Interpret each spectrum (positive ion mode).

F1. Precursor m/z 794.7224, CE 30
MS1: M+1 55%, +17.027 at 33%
strong (>30%): 92.0080 521.4548 [C33H61O4+] 523.4698 [C33H63O4+] 549.4854 [C35H65O4+]
medium (5-30%): 57.0698 [C4H9+] 81.0697 [C6H9+] 95.0848 [C7H11+] 215.0008 271.7986 313.0007
Identity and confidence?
[M+NH4]+ of TG 46:1, C49H92O6 (rule-based lipid annotation). Sum composition; the individual chains are not resolved. Observed at 31.1 min.

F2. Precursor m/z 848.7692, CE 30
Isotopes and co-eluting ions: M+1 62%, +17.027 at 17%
strong (>30%): 67.0538 [C5H7+] 83.0853 [C6H11+] 92.0088 95.0855 [C7H11+] 97.1009 [C7H13+] 109.1012 [C8H13+] 135.1170 [C10H15+] 549.4815 575.4970 577.5163 [C37H69O4+]
Identity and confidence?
Best ion formula, uncertain: C53H102NO6+. Observed at 31.7 min.

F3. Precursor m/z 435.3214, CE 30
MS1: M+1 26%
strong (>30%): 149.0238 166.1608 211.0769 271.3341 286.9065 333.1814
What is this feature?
No annotation. Observed at 31.4 min.

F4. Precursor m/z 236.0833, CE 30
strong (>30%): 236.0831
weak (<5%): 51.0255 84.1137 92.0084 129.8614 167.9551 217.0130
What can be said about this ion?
No annotation. Observed at 31.5 min.

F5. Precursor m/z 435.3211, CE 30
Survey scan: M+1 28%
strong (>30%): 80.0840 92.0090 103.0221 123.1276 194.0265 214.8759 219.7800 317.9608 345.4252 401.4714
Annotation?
No confident match or formula. Observed at 31.6 min.

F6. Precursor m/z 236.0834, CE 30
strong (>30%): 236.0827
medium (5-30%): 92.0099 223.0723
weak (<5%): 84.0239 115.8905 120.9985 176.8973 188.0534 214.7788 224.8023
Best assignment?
Unknown. Observed at 31.3 min.

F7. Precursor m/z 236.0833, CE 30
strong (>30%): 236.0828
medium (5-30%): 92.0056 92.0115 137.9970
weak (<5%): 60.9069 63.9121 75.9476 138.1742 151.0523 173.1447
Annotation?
Unknown. Observed at 31.7 min.

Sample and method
Organism or sample type: Mus musculus
Mass spectrometer: Thermo Q Exactive Orbitrap
Preparation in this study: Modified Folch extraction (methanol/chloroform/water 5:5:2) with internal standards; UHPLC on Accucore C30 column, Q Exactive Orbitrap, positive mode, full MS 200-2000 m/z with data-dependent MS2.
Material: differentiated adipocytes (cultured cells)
Time: 96 h
Strain: 3T3-L1
Treatment: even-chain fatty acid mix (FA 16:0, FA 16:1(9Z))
Genotype: wild type
Dose: 100 uM
Dataset: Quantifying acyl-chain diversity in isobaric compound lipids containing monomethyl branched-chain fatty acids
